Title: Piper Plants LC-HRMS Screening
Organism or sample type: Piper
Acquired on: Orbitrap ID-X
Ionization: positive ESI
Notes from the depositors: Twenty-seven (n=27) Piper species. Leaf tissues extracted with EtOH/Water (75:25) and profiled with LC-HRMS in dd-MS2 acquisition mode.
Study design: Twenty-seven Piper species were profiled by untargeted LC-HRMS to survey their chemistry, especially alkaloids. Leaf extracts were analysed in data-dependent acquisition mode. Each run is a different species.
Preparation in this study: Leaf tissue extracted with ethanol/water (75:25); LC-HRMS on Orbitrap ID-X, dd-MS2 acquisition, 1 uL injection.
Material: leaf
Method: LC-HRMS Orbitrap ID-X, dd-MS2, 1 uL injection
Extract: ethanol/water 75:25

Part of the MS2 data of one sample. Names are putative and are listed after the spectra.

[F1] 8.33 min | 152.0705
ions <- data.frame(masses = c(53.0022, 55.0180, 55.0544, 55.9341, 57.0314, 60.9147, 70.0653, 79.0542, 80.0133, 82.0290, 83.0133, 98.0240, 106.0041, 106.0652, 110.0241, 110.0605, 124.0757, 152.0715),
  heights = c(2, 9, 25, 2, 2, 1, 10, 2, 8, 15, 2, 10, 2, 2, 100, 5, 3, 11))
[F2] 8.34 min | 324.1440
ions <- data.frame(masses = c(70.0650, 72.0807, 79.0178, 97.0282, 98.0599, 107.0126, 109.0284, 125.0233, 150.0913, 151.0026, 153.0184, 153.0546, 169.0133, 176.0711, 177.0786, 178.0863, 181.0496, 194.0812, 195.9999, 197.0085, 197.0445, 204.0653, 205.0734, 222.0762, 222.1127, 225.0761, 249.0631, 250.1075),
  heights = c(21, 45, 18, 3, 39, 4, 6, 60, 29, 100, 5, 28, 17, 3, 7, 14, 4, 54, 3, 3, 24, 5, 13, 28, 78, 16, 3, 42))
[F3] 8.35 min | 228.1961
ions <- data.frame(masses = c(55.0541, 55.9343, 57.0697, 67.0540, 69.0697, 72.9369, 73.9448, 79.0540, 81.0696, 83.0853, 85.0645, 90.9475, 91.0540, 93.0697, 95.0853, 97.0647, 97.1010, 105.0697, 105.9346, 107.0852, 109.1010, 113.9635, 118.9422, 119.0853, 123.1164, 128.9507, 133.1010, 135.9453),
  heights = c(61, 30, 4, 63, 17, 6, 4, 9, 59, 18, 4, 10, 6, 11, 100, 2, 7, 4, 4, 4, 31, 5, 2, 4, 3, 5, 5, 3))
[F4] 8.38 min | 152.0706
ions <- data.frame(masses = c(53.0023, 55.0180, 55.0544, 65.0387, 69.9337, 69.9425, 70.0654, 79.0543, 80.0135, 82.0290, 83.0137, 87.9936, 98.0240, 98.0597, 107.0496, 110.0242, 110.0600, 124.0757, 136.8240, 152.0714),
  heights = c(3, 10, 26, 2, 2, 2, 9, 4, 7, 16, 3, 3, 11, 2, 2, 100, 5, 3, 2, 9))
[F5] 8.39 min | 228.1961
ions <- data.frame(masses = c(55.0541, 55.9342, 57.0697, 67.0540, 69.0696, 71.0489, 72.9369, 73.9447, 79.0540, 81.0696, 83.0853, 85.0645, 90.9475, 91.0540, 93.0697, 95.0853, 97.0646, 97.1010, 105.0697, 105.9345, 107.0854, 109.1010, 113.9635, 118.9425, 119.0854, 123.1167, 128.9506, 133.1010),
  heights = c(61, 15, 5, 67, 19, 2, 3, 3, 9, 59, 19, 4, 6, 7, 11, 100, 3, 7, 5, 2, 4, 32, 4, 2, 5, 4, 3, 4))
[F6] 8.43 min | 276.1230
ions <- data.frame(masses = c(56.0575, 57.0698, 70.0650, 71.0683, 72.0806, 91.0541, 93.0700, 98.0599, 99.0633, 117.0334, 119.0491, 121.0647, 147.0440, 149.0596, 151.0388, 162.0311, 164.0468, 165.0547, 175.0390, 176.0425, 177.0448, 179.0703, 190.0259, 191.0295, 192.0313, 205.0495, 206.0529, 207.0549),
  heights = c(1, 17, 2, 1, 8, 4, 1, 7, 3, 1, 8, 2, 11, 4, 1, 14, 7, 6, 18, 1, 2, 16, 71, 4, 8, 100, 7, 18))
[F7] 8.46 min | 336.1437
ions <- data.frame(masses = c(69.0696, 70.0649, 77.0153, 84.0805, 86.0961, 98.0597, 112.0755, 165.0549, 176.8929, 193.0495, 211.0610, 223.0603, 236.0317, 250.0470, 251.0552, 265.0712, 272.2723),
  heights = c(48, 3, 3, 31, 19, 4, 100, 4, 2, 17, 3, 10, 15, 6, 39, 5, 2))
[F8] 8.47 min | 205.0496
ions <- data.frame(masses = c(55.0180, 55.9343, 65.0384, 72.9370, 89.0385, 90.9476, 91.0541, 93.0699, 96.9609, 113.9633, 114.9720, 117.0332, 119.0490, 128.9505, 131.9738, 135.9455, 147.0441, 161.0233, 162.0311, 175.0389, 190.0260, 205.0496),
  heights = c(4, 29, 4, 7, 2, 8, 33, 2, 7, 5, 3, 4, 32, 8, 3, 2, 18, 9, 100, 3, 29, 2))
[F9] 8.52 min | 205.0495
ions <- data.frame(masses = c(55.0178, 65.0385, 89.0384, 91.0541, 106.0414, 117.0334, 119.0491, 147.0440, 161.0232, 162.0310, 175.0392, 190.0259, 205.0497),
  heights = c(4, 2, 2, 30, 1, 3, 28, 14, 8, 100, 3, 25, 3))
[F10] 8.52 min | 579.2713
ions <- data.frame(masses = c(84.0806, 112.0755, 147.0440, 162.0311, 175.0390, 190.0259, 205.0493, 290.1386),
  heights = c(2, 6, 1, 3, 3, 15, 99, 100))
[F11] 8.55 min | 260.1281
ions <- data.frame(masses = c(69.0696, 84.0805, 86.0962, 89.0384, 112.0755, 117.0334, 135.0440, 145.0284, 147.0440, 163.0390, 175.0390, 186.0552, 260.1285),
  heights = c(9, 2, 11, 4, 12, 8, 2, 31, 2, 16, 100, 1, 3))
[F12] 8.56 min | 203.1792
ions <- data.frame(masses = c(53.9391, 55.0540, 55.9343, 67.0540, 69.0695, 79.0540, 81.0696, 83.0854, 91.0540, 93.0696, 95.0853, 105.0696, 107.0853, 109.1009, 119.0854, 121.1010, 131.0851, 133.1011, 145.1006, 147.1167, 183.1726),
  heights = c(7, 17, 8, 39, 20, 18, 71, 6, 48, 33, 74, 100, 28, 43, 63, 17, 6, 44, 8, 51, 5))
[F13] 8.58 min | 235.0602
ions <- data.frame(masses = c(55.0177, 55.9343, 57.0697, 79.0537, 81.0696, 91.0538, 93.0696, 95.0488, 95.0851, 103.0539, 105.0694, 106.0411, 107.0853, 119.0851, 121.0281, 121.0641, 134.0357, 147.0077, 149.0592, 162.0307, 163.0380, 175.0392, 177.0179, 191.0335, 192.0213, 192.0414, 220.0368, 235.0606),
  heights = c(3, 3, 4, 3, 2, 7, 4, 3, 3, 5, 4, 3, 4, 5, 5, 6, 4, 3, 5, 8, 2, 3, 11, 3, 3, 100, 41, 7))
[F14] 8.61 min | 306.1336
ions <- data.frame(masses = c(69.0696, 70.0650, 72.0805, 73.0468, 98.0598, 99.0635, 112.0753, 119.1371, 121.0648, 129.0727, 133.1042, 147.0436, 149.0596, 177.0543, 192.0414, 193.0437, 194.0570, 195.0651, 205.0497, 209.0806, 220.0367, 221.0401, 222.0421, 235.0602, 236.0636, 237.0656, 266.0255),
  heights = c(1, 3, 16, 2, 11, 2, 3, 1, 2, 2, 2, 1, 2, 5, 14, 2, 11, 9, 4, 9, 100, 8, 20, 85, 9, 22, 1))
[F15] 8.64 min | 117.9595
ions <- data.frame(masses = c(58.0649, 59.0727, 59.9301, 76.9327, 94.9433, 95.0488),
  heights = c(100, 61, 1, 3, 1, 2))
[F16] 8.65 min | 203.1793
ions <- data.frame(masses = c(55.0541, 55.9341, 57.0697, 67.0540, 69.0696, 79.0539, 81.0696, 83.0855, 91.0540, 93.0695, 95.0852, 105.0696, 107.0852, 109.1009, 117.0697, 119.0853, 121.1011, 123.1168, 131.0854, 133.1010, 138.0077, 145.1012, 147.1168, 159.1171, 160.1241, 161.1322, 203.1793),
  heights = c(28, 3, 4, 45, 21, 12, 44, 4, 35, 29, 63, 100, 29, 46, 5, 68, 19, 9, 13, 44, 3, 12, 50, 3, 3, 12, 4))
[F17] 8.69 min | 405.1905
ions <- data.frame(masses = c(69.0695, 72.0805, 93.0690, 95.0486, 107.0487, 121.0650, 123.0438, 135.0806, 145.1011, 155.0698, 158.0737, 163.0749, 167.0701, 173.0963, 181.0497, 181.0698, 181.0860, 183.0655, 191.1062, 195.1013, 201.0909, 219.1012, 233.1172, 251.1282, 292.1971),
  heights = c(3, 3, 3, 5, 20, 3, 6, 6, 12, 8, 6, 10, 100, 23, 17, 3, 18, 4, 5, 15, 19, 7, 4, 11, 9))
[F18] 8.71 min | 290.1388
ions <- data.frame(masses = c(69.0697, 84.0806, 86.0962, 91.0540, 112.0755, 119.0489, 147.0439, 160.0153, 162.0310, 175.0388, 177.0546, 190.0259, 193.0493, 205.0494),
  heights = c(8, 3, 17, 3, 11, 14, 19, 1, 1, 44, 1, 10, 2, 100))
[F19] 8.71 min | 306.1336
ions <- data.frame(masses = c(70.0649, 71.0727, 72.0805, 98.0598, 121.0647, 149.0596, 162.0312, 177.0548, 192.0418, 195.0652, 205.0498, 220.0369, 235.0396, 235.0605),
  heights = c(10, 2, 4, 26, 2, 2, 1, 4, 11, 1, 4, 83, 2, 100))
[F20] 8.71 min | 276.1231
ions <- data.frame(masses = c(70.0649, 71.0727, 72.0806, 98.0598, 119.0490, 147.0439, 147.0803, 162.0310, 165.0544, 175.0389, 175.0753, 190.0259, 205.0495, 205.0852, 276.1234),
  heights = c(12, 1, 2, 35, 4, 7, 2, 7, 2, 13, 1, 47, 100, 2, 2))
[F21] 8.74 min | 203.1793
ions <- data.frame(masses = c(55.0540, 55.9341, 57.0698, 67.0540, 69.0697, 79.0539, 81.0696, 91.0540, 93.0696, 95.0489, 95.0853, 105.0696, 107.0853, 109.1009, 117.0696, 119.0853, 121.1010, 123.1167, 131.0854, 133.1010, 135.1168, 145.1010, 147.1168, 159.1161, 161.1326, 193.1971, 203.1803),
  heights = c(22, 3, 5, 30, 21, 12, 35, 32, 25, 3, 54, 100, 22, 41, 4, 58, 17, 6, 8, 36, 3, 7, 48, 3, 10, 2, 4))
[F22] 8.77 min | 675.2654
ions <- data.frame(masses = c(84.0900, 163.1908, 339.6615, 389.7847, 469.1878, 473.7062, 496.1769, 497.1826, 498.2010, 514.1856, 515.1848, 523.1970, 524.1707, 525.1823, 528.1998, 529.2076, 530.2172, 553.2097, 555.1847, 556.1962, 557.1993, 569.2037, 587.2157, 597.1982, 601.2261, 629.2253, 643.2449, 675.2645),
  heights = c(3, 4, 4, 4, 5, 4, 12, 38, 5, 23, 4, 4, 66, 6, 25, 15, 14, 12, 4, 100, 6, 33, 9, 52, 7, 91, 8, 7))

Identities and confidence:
F1 (152.0705): The ion is C8H10NO2+. Confidence 1.00.
Peaks: 55.0180 = C3H3O+ (loss of C5H7NO); 55.0544 = C4H7+ (loss of C4H3NO2); 70.0653 = C4H8N+ (loss of C4H2O2); 80.0133 = C4H2NO+ (loss of C4H8O); 82.0290 = C4H4NO+ (loss of C4H6O); 98.0240 = C4H4NO2+ (loss of C4H6); 110.0241 = C5H4NO2+ (loss of C3H6); 110.0605 = C6H8NO+ (loss of C2H2O); 152.0715 = C8H10NO2+ (precursor)
F2 (324.1440): The ion is C16H22NO6+. Confidence 0.98.
Peaks: 70.0650 = C4H8N+; 72.0807 = C4H10N+; 79.0178 = C5H3O+; 98.0599 = C5H8NO+; 109.0284 = C6H5O2+; 125.0233 = C6H5O3+ (loss of C10H17NO3); 150.0913 = C9H12NO+ (loss of C7H10O5); 153.0184 = C7H5O4+ (loss of C9H17NO2); 153.0546 = C8H9O3+ (loss of C8H13NO3); 169.0133 = C7H5O5+ (loss of C9H17NO); 178.0863 = C10H12NO2+ (loss of C6H10O4); 194.0812 = C10H12NO3+ (loss of C6H10O3); 197.0445 = C9H9O5+ (loss of C7H13NO); 204.0653 = C11H10NO3+ (loss of C5H12O3); 205.0734 = C11H11NO3+•; 222.0762 = C11H12NO4+ (loss of C5H10O2); 222.1127 = C12H16NO3+ (loss of C4H6O3); 225.0761 = C11H13O5+ (loss of C5H9NO); 250.1075 = C13H16NO4+ (loss of C3H6O2)
F3 (228.1961): The ion is C13H26NO2+.
Peaks: 55.0541 = C4H7+ (loss of C9H19NO2); 67.0540 = C5H7+ (loss of C8H19NO2); 69.0697 = C5H9+ (loss of C8H17NO2); 79.0540 = C6H7+ (loss of C7H19NO2); 81.0696 = C6H9+ (loss of C7H17NO2); 83.0853 = C6H11+ (loss of C7H15NO2); 91.0540 = C7H7+ (loss of C6H19NO2); 93.0697 = C7H9+ (loss of C6H17NO2); 95.0853 = C7H11+ (loss of C6H15NO2); 97.1010 = C7H13+ (loss of C6H13NO2); 109.1010 = C8H13+ (loss of C5H13NO2); 133.1010 = C10H13+ (loss of C3H13NO2)
F4 (152.0706): The ion is C8H10NO2+.
Peaks: 55.0180 = C3H3O+ (loss of C5H7NO); 55.0544 = C4H7+ (loss of C4H3NO2); 70.0654 = C4H8N+ (loss of C4H2O2); 80.0135 = C4H2NO+ (loss of C4H8O); 82.0290 = C4H4NO+ (loss of C4H6O); 98.0240 = C4H4NO2+ (loss of C4H6); 110.0242 = C5H4NO2+ (loss of C3H6); 110.0600 = C6H8NO+ (loss of C2H2O); 152.0714 = C8H10NO2+ (precursor)
F5 (228.1961): The ion is C13H26NO2+. Confidence 1.00.
Peaks: 55.0541 = C4H7+ (loss of C9H19NO2); 57.0697 = C4H9+ (loss of C9H17NO2); 67.0540 = C5H7+ (loss of C8H19NO2); 69.0696 = C5H9+ (loss of C8H17NO2); 79.0540 = C6H7+ (loss of C7H19NO2); 81.0696 = C6H9+ (loss of C7H17NO2); 83.0853 = C6H11+ (loss of C7H15NO2); 91.0540 = C7H7+ (loss of C6H19NO2); 93.0697 = C7H9+ (loss of C6H17NO2); 95.0853 = C7H11+ (loss of C6H15NO2); 97.1010 = C7H13+ (loss of C6H13NO2); 105.0697 = C8H9+ (loss of C5H17NO2); 109.1010 = C8H13+ (loss of C5H13NO2); 119.0854 = C9H11+ (loss of C4H15NO2); 133.1010 = C10H13+ (loss of C3H13NO2)
F6 (276.1230): The ion is C15H18NO4+.
Peaks: 57.0698 = C4H9+; 72.0806 = C4H10N+; 98.0599 = C5H8NO+ (loss of C10H10O3); 119.0491 = C8H7O+ (loss of C7H11NO3); 147.0440 = C9H7O2+ (loss of C6H11NO2); 162.0311 = C9H6O3+•; 165.0547 = C9H9O3+ (loss of C6H9NO); 175.0390 = C10H7O3+ (loss of C5H11NO); 179.0703 = C10H11O3+ (loss of C5H7NO); 190.0259 = C10H6O4+•; 205.0495 = C11H9O4+ (loss of C4H9N)
F7 (336.1437): Best ion formula, uncertain: C17H22NO6+. Confidence 0.61.
Peaks: 69.0696 = C5H9+; 84.0805 = C5H10N+; 86.0961 = C5H12N+; 112.0755 = C6H10NO+; 165.0549 = C9H9O3+ (loss of C8H13NO3); 193.0495 = C10H9O4+ (loss of C7H13NO2); 223.0603 = C11H11O5+ (loss of C6H11NO); 236.0317 = C11H8O6+•; 251.0552 = C12H11O6+ (loss of C5H11N)
F8 (205.0496): The ion is C11H9O4+. Possibly formed in the source. Confidence 1.00.
Peaks: 91.0541 = C7H7+ (loss of C4H2O4); 119.0490 = C8H7O+ (loss of C3H2O3); 147.0441 = C9H7O2+ (loss of C2H2O2); 161.0233 = C9H5O3+ (loss of C2H4O); 162.0311 = C9H6O3+•; 190.0260 = C10H6O4+•; 205.0496 = C11H9O4+ (precursor)
F9 (205.0495): The ion is C11H9O4+. Possibly formed in the source.
Peaks: 55.0178 = C3H3O+ (loss of C8H6O3); 91.0541 = C7H7+ (loss of C4H2O4); 119.0491 = C8H7O+ (loss of C3H2O3); 147.0440 = C9H7O2+ (loss of C2H2O2); 161.0232 = C9H5O3+ (loss of C2H4O); 162.0310 = C9H6O3+•; 190.0259 = C10H6O4+•; 205.0497 = C11H9O4+ (precursor)
F10 (579.2713): The ion is C32H39N2O8+.
Peaks: 112.0755 = C6H10NO+; 190.0259 = C10H6O4+•; 205.0493 = C11H9O4+; 290.1386 = C16H20NO4+
F11 (260.1281): Putatively Ilepcimide (C15H17NO3, [M+H]+): O=C(C=Cc1ccc2c(c1)OCO2)N1CCCCC1.
Peaks: 69.0696 = C5H9+ (loss of C10H9NO3); 84.0805 = C5H10N+ tetrahydropyridinium (piperidine type); 86.0962 = C5H12N+ (*N1CCCCC1); 89.0384 = C7H5+ (loss of C8H13NO3); 112.0755 = C6H10NO+ (*C(=O)N1CCCCC1); 117.0334 = C8H5O+ (loss of C7H13NO2); 135.0440 = C8H7O2+ (loss of C7H11NO); 145.0284 = C9H5O2+ (loss of C6H13NO); 147.0440 = C9H7O2+ coumaroyl acylium; 163.0390 = C9H7O3+ caffeoyl acylium; 175.0390 = C10H7O3+ (*C(=O)C=Cc1ccc2c(c1)OCO2); 260.1285 = C15H18NO3+ (precursor)
F12 (203.1792): The ion is C15H23+.
Peaks: 55.0540 = C4H7+ (loss of C11H16); 67.0540 = C5H7+ (loss of C10H16); 69.0695 = C5H9+ (loss of C10H14); 79.0540 = C6H7+ (loss of C9H16); 81.0696 = C6H9+ (loss of C9H14); 83.0854 = C6H11+ (loss of C9H12); 91.0540 = C7H7+ (loss of C8H16); 93.0696 = C7H9+ (loss of C8H14); 95.0853 = C7H11+ (loss of C8H12); 105.0696 = C8H9+ (loss of C7H14); 107.0853 = C8H11+ (loss of C7H12); 109.1009 = C8H13+ (loss of C7H10); 119.0854 = C9H11+ (loss of C6H12); 121.1010 = C9H13+ (loss of C6H10); 131.0851 = C10H11+ (loss of C5H12); 133.1011 = C10H13+ (loss of C5H10); 145.1006 = C11H13+ (loss of C4H10); 147.1167 = C11H15+ (loss of C4H8)
F13 (235.0602): The ion is C12H11O5+. Possibly formed in the source. Confidence 0.99.
Peaks: 91.0538 = C7H7+ (loss of C5H4O5); 103.0539 = C8H7+ (loss of C4H4O5); 105.0694 = C8H9+ (loss of C4H2O5); 119.0851 = C9H11+ (loss of C3O5); 121.0281 = C7H5O2+ (loss of C5H6O3); 121.0641 = C8H9O+ (loss of C4H2O4); 149.0592 = C9H9O2+ (loss of C3H2O3); 177.0179 = C9H5O4+ (loss of C3H6O); 192.0414 = C10H8O4+•; 220.0368 = C11H8O5+•; 235.0606 = C12H11O5+ (precursor)
F14 (306.1336): The ion is C16H20NO5+. Possibly formed in the source. Confidence 1.00.
Peaks: 72.0805 = C4H10N+; 98.0598 = C5H8NO+; 177.0543 = C10H9O3+ (loss of C6H11NO2); 192.0414 = C10H8O4+•; 194.0570 = C10H10O4+•; 195.0651 = C10H11O4+ (loss of C6H9NO); 205.0497 = C11H9O4+ (loss of C5H11NO); 209.0806 = C11H13O4+ (loss of C5H7NO); 220.0367 = C11H8O5+•; 235.0602 = C12H11O5+ (loss of C4H9N)
F15 (117.9595): Unknown.
F16 (203.1793): The ion is C15H23+. Confidence 1.00.
Peaks: 55.0541 = C4H7+ (loss of C11H16); 67.0540 = C5H7+ (loss of C10H16); 69.0696 = C5H9+ (loss of C10H14); 79.0539 = C6H7+ (loss of C9H16); 81.0696 = C6H9+ (loss of C9H14); 91.0540 = C7H7+ (loss of C8H16); 93.0695 = C7H9+ (loss of C8H14); 95.0852 = C7H11+ (loss of C8H12); 105.0696 = C8H9+ (loss of C7H14); 107.0852 = C8H11+ (loss of C7H12); 109.1009 = C8H13+ (loss of C7H10); 117.0697 = C9H9+ (loss of C6H14); 119.0853 = C9H11+ (loss of C6H12); 121.1011 = C9H13+ (loss of C6H10); 123.1168 = C9H15+ (loss of C6H8); 131.0854 = C10H11+ (loss of C5H12); 133.1010 = C10H13+ (loss of C5H10); 145.1012 = C11H13+ (loss of C4H10); 147.1168 = C11H15+ (loss of C4H8); 161.1322 = C12H17+ (loss of C3H6); 203.1793 = C15H23+ (precursor)
F17 (405.1905): [M+H]+, C22H28O7, COc1cc(C2OC(c3cc(OC)c(O)c(OC)c3)C(C)C2C)cc(OC)c1O, Fragransin B2 [level 2].
Peaks: 69.0695 = C5H9+; 95.0486 = C6H7O+; 107.0487 = C7H7O+; 121.0650 = C8H9O+; 123.0438 = C7H7O2+; 135.0806 = C9H11O+; 145.1011 = C11H13+; 155.0698 = C8H11O3+ (*c1cc(OC)c(O)c(OC)c1); 163.0749 = C10H11O2+; 167.0701 = C9H11O3+; 173.0963 = C12H13O+; 181.0497 = C9H9O4+; 181.0860 = C10H13O3+; 183.0655 = C9H11O4+; 191.1062 = C12H15O2+; 195.1013 = C11H15O3+; 201.0909 = C13H13O2+; 219.1012 = C13H15O3+ (loss of C9H14O4); 233.1172 = C14H17O3+ (loss of C8H12O4); 251.1282 = C14H19O4+ (*C1OC(c2cc(OC)c(O)c(OC)c2)C(C)C1C)
F18 (290.1388): The ion is C16H20NO4+. Confidence 1.00.
Peaks: 69.0697 = C5H9+; 86.0962 = C5H12N+; 112.0755 = C6H10NO+ (loss of C10H10O3); 119.0489 = C8H7O+ (loss of C8H13NO3); 147.0439 = C9H7O2+ (loss of C7H13NO2); 175.0388 = C10H7O3+ (loss of C6H13NO); 190.0259 = C10H6O4+•; 205.0494 = C11H9O4+ (loss of C5H11N)
F19 (306.1336): The ion is C16H20NO5+. Possibly formed in the source.
Peaks: 70.0649 = C4H8N+; 98.0598 = C5H8NO+; 192.0418 = C10H8O4+•; 205.0498 = C11H9O4+ (loss of C5H11NO); 220.0369 = C11H8O5+•; 235.0605 = C12H11O5+ (loss of C4H9N)
F20 (276.1231): The ion is C15H18NO4+. Possibly formed in the source. Confidence 1.00.
Peaks: 70.0649 = C4H8N+; 98.0598 = C5H8NO+ (loss of C10H10O3); 147.0439 = C9H7O2+ (loss of C6H11NO2); 175.0389 = C10H7O3+ (loss of C5H11NO); 190.0259 = C10H6O4+•; 205.0495 = C11H9O4+ (loss of C4H9N); 276.1234 = C15H18NO4+ (precursor)
F21 (203.1793): The ion is C15H23+. Confidence 1.00.
Peaks: 55.0540 = C4H7+ (loss of C11H16); 57.0698 = C4H9+ (loss of C11H14); 67.0540 = C5H7+ (loss of C10H16); 69.0697 = C5H9+ (loss of C10H14); 79.0539 = C6H7+ (loss of C9H16); 81.0696 = C6H9+ (loss of C9H14); 91.0540 = C7H7+ (loss of C8H16); 93.0696 = C7H9+ (loss of C8H14); 95.0853 = C7H11+ (loss of C8H12); 105.0696 = C8H9+ (loss of C7H14); 107.0853 = C8H11+ (loss of C7H12); 109.1009 = C8H13+ (loss of C7H10); 119.0853 = C9H11+ (loss of C6H12); 121.1010 = C9H13+ (loss of C6H10); 123.1167 = C9H15+ (loss of C6H8); 131.0854 = C10H11+ (loss of C5H12); 133.1010 = C10H13+ (loss of C5H10); 145.1010 = C11H13+ (loss of C4H10); 147.1168 = C11H15+ (loss of C4H8); 161.1326 = C12H17+ (loss of C3H6); 203.1803 = C15H23+ (precursor)
F22 (675.2654): Unknown.
